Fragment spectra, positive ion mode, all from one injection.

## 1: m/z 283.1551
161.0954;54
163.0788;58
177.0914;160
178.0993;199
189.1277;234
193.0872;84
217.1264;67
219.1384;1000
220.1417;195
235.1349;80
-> Ion C15H23O5+, likely [M+H]+ of C15H22O5; structure open. (p = 0.93). tR 3.2 min.
Annotated peaks: 161.0954 = C11H13O+; 177.0914 = C11H13O2+; 189.1277 = C13H17O+ (loss of C2H6O4); 193.0872 = C11H13O3+ (loss of C4H10O2); 219.1384 = C14H19O2+ (loss of CH2O2 + H2O); 235.1349 = C14H19O3+ (loss of CH4O2)

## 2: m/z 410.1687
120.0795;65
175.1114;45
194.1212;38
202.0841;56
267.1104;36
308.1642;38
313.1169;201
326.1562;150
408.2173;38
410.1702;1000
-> Ion C20H25N3NaO5+, likely [M+Na]+ of C20H25N3O5; structure open. Likely class: Carboxylic acids and derivatives. Another ion of the same compound would help confirm this. (p = 0.92). tR 3.2 min.
Annotated peaks: 120.0795 = C6H11NNa+; 175.1114 = C12H15O+; 267.1104 = C14H16N2NaO2+; 308.1642 = C18H23NNaO2+; 410.1702 = precursor

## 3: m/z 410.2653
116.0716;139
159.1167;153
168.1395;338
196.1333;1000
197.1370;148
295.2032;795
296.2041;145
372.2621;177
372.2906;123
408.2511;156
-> Ion C21H36N3O5+, likely [M+H]+ of C21H35N3O5; structure open. Likely class: Carboxylic acids and derivatives. (p = 0.91). tR 4.4 min.
Annotated peaks: 116.0716 = C5H10NO2+; 159.1167 = C12H15+; 168.1395 = C10H18NO+; 196.1333 = C11H18NO2+; 295.2032 = C16H27N2O3+

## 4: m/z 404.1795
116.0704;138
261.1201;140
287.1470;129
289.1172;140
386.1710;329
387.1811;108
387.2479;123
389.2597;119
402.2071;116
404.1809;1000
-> Formula C21H23F2N3O3 ([M+H]+), rings plus double bonds: 11. No structure assigned. tR 3.5 min.
Annotated peaks: 116.0704 = C5H10NO2+; 261.1201 = C15H15F2N2+; 289.1172 = C16H15F2N2O+; 386.1710 = C21H22F2N3O2+ (loss of H2O); 404.1809 = precursor

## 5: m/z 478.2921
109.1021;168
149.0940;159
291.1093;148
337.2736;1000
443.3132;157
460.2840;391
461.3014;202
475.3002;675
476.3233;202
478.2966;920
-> Level 3: LPE 18:2 | C23H44NO7P | [M+H]+. Double-bond position and branching are not determined. tR 7.2 min.
Annotated peaks: 109.1021 = C8H13+; 337.2736 = C21H37O3+; 460.2840 = C23H43NO6P+ (loss of H2O); 478.2966 = precursor

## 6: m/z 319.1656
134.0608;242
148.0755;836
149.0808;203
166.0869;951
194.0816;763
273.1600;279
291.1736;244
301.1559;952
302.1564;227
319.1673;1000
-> Ion C17H23N2O4+, likely [M+H]+ of C17H22N2O4; structure open. (p = 0.94). tR 3.6 min.
Annotated peaks: 134.0608 = C8H8NO+; 148.0755 = C9H10NO+; 166.0869 = C9H12NO2+; 194.0816 = C10H12NO3+; 273.1600 = C16H21N2O2+ (loss of CH2O2); 291.1736 = C16H23N2O3+ (loss of CO); 301.1559 = C17H21N2O3+ (loss of H2O); 319.1673 = precursor

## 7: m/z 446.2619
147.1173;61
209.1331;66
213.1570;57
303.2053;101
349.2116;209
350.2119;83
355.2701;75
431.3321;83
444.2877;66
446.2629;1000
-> Ion C22H37N3NaO5+, likely [M+Na]+ of C22H37N3O5; structure open. Another ion of the same compound would help confirm this. (p = 0.91). tR 4.8 min.
Annotated peaks: 147.1173 = C11H15+; 209.1331 = C16H17+; 213.1570 = C9H22N2NaO2+; 355.2701 = C21H36N2NaO+ (loss of CHNO4); 446.2629 = precursor

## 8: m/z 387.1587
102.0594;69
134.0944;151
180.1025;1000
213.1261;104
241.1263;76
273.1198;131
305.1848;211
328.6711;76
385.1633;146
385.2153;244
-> Not annotated. tR 3.4 min.

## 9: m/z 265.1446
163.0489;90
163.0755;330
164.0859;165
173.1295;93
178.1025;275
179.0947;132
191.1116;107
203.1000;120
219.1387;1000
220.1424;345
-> Composition C15H21O4+; not identified further. (p = 0.97). tR 3.2 min.
Annotated peaks: 163.0755 = C10H11O2+; 219.1387 = C14H19O2+ (loss of CH2O2)

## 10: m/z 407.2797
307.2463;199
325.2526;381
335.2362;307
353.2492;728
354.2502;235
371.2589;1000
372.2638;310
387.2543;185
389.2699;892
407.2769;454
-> Formula C24H38O5, ion [M+H]+. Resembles 3-alpha-7-beta-12-keto (CC(CCC(=O)O)C1CCC2C3C(O)CC4CC(O)CCC4(C)C3CC(=O)C12C) but not peak for peak; possibly an isomer. Belongs to Lipids and lipid-like molecules / Steroids and steroid derivatives. tR 4.7 min.
Annotated peaks: 307.2463 = C16H35O5+; 325.2526 = C23H33O+ (loss of CH6O4); 335.2362 = C24H31O+ (loss of H8O4); 353.2492 = C24H33O2+ (loss of 3 H2O); 371.2589 = C24H35O3+ (loss of 2 H2O); 389.2699 = C24H37O4+ (loss of H2O); 407.2769 = precursor

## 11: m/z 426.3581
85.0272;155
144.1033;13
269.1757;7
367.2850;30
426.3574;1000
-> Composition C25H48NO4+; not identified further. Likely class: Fatty Acyls. (p = 1.00). tR 8.1 min.
Annotated peaks: 85.0272 = C4H5O2+; 144.1033 = C7H14NO2+; 269.1757 = C15H25O4+; 367.2850 = C22H39O4+ (loss of C3H9N); 426.3574 = precursor

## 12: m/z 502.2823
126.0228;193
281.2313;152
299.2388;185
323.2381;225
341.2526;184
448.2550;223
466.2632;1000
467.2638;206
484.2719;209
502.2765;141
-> Ion C25H44NO7S+, likely [M+H]+ of C25H43NO7S; structure open. Likely class: Steroids and steroid derivatives. (p = 0.90). tR 3.5 min.
Annotated peaks: 126.0228 = C2H8NO3S+; 281.2313 = C18H33S+; 323.2381 = C23H31O+; 341.2526 = C20H37O2S+; 448.2550 = C25H38NO4S+ (loss of 3 H2O); 466.2632 = C25H40NO5S+ (loss of 2 H2O); 484.2719 = C25H42NO6S+ (loss of H2O)
Possible structures for C25H43NO7S [M+H]+ (probability): CC(CC(=O)NCCS(=O)(=O)O)C1CCC2C3C(O)C(O)C4CC(O)CCC4(C)C3CCC12C (in silico): 0.14; CC(CC(=O)NCCS(=O)(=O)O)C1CCC2C3C(O)CC4CC(O)CCC4(C)C3CC(O)C12C: 0.06; other: 0.80

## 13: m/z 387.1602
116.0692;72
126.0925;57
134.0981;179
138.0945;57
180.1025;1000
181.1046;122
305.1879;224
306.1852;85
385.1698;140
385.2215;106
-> No confident match or formula. tR 3.4 min.

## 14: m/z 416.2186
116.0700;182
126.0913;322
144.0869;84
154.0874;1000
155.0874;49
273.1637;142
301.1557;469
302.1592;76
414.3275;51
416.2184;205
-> Ion C22H30N3O5+, likely [M+H]+ of C22H29N3O5; structure open. (p = 0.92). tR 3.7 min.
Annotated peaks: 116.0700 = C5H10NO2+; 126.0913 = C7H12NO+; 154.0874 = C8H12NO2+; 273.1637 = C21H21+; 301.1557 = C17H21N2O3+; 416.2184 = precursor

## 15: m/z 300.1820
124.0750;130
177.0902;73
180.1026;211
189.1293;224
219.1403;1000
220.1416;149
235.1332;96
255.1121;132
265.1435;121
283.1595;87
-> Composition C15H26NO5+; not identified further. (p = 1.00). tR 3.2 min.
Annotated peaks: 180.1026 = C10H14NO2+; 189.1293 = C13H17O+; 219.1403 = C14H19O2+ (loss of CH7NO3); 235.1332 = C14H19O3+ (loss of CH7NO2); 265.1435 = C15H21O4+ (loss of H2O + NH3)

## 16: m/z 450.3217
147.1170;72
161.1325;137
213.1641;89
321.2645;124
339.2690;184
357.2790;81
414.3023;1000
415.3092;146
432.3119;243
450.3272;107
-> C26H43NO5, [M+H]+: Glycoursodeoxycholic acid or an isomer (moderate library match). CC(CCC(O)=NCC(=O)O)C1CCC2C3C(O)CC4CC(O)CCC4(C)C3CCC12C The spectrum does not separate it from glycodeoxycholic acid (CC(CCC(=O)NCC(=O)O)C1CCC2C3CCC4CC(O)CCC4(C)C3CC(O)C12C). tR 5.9 min.
Annotated peaks: 147.1170 = C11H15+; 161.1325 = C12H17+; 213.1641 = C16H21+; 339.2690 = C24H35O+; 414.3023 = C26H40NO3+ (loss of 2 H2O); 432.3119 = C26H42NO4+ (loss of H2O); 450.3272 = precursor

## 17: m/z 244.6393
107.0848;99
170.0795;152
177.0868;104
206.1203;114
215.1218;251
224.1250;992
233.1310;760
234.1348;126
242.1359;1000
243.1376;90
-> No confident match or formula. tR 5.7 min.

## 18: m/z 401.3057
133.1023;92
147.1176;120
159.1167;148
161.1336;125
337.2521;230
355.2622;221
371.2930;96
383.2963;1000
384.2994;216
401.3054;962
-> Composition C26H41O3+; not identified further. Likely class: Steroids and steroid derivatives. (p = 1.00). tR 6.5 min.
Annotated peaks: 133.1023 = C10H13+; 147.1176 = C11H15+; 159.1167 = C12H15+; 161.1336 = C12H17+; 337.2521 = C24H33O+ (loss of C2H8O2); 355.2622 = C24H35O2+ (loss of C2H6O); 371.2930 = C25H39O2+ (loss of CH2O); 383.2963 = C26H39O2+ (loss of H2O); 401.3054 = precursor

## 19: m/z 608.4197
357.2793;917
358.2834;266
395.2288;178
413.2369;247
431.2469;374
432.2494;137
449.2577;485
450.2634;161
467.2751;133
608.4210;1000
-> Unassigned. tR 6.8 min.

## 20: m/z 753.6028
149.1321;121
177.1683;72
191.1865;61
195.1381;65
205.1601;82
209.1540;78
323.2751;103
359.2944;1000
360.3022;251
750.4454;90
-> Composition C48H81O6+; not identified further. Likely class: Steroids and steroid derivatives. (p = 1.00). tR 8.1 min.
Annotated peaks: 149.1321 = C11H17+; 195.1381 = C12H19O2+; 205.1601 = C14H21O+; 209.1540 = C13H21O2+; 323.2751 = C24H35+; 359.2944 = C24H39O2+

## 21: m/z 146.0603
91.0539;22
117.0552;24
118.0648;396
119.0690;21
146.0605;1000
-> Composition C9H8NO+; not identified further. (p = 1.00). tR 3.0 min.
Annotated peaks: 91.0539 = C7H7+ (loss of C2HNO); 118.0648 = C8H8N+ (loss of CO); 146.0605 = precursor

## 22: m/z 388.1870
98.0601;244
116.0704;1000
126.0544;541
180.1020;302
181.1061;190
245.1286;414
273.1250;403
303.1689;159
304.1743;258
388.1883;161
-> Ion C20H26N3O5+, likely [M+H]+ of C20H25N3O5; structure open. (p = 0.97). tR 3.2 min.
Annotated peaks: 98.0601 = C5H8NO+; 116.0704 = C5H10NO2+; 126.0544 = C6H8NO2+; 180.1020 = C10H14NO2+; 245.1286 = C14H17N2O2+; 273.1250 = C15H17N2O3+; 303.1689 = C17H23N2O3+ (loss of C3H3NO2); 388.1883 = precursor
Possible structures for C20H25N3O5 [M+H]+ (probability): O=CN1CCCC1C(=O)NC(Cc1ccccc1)C(=O)N1CCCC1C(=O)O (in silico): 0.20; other: 0.80

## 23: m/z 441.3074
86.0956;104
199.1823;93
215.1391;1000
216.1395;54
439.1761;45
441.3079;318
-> Ion C22H41N4O5+, likely [M+H]+ of C22H40N4O5; structure open. (p = 0.96). tR 3.9 min.
Annotated peaks: 86.0956 = C5H12N+; 199.1823 = C11H23N2O+; 215.1391 = C10H19N2O3+; 441.3079 = precursor
Possible structures for C22H40N4O5 [M+H]+ (probability): CC(C)CC(N)C(=O)NC(CC(C)C)C(=O)N1CCCC1C(=O)NC(C(=O)O)C(C)C (in silico): 0.05; CCC(C)C(NC(=O)C(N)CC(C)C)C(=O)N1CCCC1C(=O)NC(C(=O)O)C(C)C (in silico): 0.03; CCC(C)C(N)C(=O)NC(CC(C)C)C(=O)N1CCCC1C(=O)NC(C(=O)O)C(C)C (in silico): 0.03; other: 0.89

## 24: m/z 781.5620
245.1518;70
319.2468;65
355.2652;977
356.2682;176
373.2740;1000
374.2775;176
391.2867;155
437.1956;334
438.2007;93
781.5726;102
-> Composition C48H77O8+; not identified further. Likely class: Steroids and steroid derivatives. (p = 0.98). tR 6.5 min.
Annotated peaks: 319.2468 = C17H35O5+; 355.2652 = C24H35O2+; 373.2740 = C24H37O3+; 391.2867 = C24H39O4+; 781.5726 = precursor

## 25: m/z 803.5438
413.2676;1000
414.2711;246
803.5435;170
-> Composition C48H76NaO8+; not identified further. Likely class: Steroids and steroid derivatives. (p = 1.00). tR 6.3 min.

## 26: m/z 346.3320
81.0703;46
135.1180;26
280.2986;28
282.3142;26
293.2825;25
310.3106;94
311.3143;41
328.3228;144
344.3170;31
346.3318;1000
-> Composition C20H44NO3+; not identified further. (p = 0.91). tR 7.5 min.
Annotated peaks: 81.0703 = C6H9+; 135.1180 = C10H15+; 280.2986 = C19H38N+ (loss of CH6O3); 282.3142 = C19H40N+ (loss of CH2O2 + H2O); 293.2825 = C20H37O+ (loss of 2 H2O + NH3); 310.3106 = C20H40NO+ (loss of 2 H2O); 328.3228 = C20H42NO2+ (loss of H2O); 346.3318 = precursor

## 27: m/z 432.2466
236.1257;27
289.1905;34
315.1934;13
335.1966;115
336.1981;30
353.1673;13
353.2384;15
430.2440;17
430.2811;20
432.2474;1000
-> Ion C21H35N3NaO5+, likely [M+Na]+ of C21H35N3O5; structure open. Likely class: Carboxylic acids and derivatives. Another ion of the same compound would help confirm this. (p = 0.92). tR 4.3 min.

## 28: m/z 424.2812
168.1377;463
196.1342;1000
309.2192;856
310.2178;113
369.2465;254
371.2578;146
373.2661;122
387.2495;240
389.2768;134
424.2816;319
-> Ion C22H38N3O5+, likely [M+H]+ of C22H37N3O5; structure open. (p = 0.93). tR 4.8 min.
Annotated peaks: 168.1377 = C10H18NO+; 196.1342 = C11H18NO2+; 309.2192 = C17H29N2O3+; 310.2178 = C21H28NO+; 424.2816 = precursor

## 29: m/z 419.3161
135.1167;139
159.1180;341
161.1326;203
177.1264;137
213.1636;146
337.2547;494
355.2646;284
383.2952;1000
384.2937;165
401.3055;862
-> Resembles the [M+H]+ spectrum of a known compound (COC(=O)CCC(C)C1CCC2C3CC(=O)C4CC(O)CCC4(C)C3CCC12C, m/z 405.2999); the precursor differs by +CH2. (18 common, 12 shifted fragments) That gives C26H42O4 ([M+H]+). The link is tentative. tR 6.5 min.
Annotated peaks: 135.1167 = C10H15+; 159.1180 = C12H15+; 161.1326 = C12H17+; 177.1264 = C12H17O+; 213.1636 = C16H21+; 337.2547 = C24H33O+ (loss of C2H10O3); 355.2646 = C24H35O2+ (loss of C2H8O2); 383.2952 = C26H39O2+ (loss of 2 H2O); 401.3055 = C26H41O3+ (loss of H2O)

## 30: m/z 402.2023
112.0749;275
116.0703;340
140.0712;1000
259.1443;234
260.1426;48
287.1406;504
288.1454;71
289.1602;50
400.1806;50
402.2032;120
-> Ion C21H28N3O5+, likely [M+H]+ of C21H27N3O5; structure open. Likely class: Polypeptides. (p = 0.95). tR 3.3 min.
Annotated peaks: 112.0749 = C6H10NO+; 116.0703 = C5H10NO2+; 140.0712 = C7H10NO2+; 259.1443 = C15H19N2O2+; 260.1426 = C19H18N+; 287.1406 = C16H19N2O3+; 402.2032 = precursor
Possible structures for C21H27N3O5 [M+H]+ (probability): CC(=O)N1CCCC1C(=O)NC(Cc1ccccc1)C(=O)N1CCCC1C(=O)O (in silico): 0.23; other: 0.77

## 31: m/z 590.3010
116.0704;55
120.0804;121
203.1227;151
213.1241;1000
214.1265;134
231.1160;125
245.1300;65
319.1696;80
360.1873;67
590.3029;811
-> Ion C29H44N5O6S+, likely [M+H]+ of C29H43N5O6S; structure open. Likely class: Polypeptides. (p = 0.94). tR 3.6 min.
Annotated peaks: 116.0704 = C5H10NO2+; 120.0804 = C8H10N+; 203.1227 = C9H19N2OS+; 213.1241 = C10H17N2O3+; 245.1300 = C14H17N2O2+; 590.3029 = precursor
Possible structures for C29H43N5O6S [M+H]+ (probability): CSCCC(NC(=O)C(N)C(C)C)C(=O)NC(Cc1ccccc1)C(=O)N1CCCC1C(=O)N1CCCC1C(=O)O (in silico): 0.20; other: 0.80

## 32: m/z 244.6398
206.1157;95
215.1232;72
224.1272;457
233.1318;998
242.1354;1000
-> Unassigned. tR 5.7 min.

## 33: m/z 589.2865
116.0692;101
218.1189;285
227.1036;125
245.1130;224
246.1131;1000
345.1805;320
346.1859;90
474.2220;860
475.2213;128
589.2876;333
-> Ion C29H41N4O9+, likely [M+H]+ of C29H40N4O9; structure open. (p = 0.91). tR 3.3 min.
Annotated peaks: 218.1189 = C13H16NO2+; 227.1036 = C10H15N2O4+; 245.1130 = C10H17N2O5+; 246.1131 = C14H16NO3+; 474.2220 = C24H32N3O7+; 589.2876 = precursor

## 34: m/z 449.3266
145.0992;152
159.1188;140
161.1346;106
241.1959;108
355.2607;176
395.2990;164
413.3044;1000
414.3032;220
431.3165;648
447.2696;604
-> Composition C27H45O5+; not identified further. Likely class: Steroids and steroid derivatives. (p = 0.99). tR 5.0 min.
Annotated peaks: 241.1959 = C18H25+; 395.2990 = C27H39O2+ (loss of 3 H2O); 413.3044 = C27H41O3+ (loss of 2 H2O); 431.3165 = C27H43O4+ (loss of H2O)

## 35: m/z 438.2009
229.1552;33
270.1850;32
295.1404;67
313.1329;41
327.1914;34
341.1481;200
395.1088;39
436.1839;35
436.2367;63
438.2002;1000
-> Ion C22H29N3NaO5+, likely [M+Na]+ of C22H29N3O5; structure open. Another ion of the same compound would help confirm this. (p = 0.93). tR 3.7 min.

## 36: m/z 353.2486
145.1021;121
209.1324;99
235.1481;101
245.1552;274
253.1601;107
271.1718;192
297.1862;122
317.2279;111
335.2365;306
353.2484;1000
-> Composition C24H33O2+; not identified further. May be an in-source fragment. (p = 1.00). tR 5.2 min.
Annotated peaks: 145.1021 = C11H13+; 209.1324 = C16H17+; 235.1481 = C18H19+; 245.1552 = C16H21O2+; 253.1601 = C18H21O+; 271.1718 = C18H23O2+ (loss of C6H10); 297.1862 = C20H25O2+ (loss of C4H8); 317.2279 = C24H29+ (loss of 2 H2O); 335.2365 = C24H31O+ (loss of H2O); 353.2484 = precursor

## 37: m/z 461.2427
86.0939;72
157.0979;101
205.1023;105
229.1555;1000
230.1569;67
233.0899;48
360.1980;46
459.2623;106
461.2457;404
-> Ion C20H37N4O6S+, likely [M+H]+ of C20H36N4O6S; structure open. Likely class: Carboxylic acids and derivatives. (p = 0.90). tR 3.1 min.
Annotated peaks: 157.0979 = C7H13N2O2+; 229.1555 = C11H21N2O3+; 360.1980 = C16H30N3O4S+; 461.2457 = precursor
Possible structures for C20H36N4O6S [M+H]+ (probability): CCC(C)C(NC(=O)C1CCCN1C(=O)C(CCSC)NC(=O)C(N)C(C)O)C(=O)O (in silico): 0.13; CSCCC(NC(=O)C(N)C(C)O)C(=O)N1CCCC1C(=O)NC(CC(C)C)C(=O)O (in silico): 0.06; other: 0.81

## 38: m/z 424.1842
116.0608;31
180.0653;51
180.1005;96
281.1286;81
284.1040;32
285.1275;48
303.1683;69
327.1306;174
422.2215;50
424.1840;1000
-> Ion C21H27N3NaO5+, likely [M+Na]+ of C21H27N3O5; structure open. Likely class: Polypeptides. Another ion of the same compound would help confirm this. (p = 0.93). tR 3.3 min.
Annotated peaks: 180.0653 = C9H10NO3+; 180.1005 = C8H15NNaO2+; 285.1275 = C19H18NaO+; 303.1683 = C15H24N2NaO3+; 327.1306 = C16H20N2NaO4+ (loss of C5H7NO); 424.1840 = precursor

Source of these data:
Organism: Mus musculus
MS platform: maXis
Preparation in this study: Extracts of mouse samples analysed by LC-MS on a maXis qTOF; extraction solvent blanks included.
Model: MUP-uPA
Genotype: Cd8a knockout
Project: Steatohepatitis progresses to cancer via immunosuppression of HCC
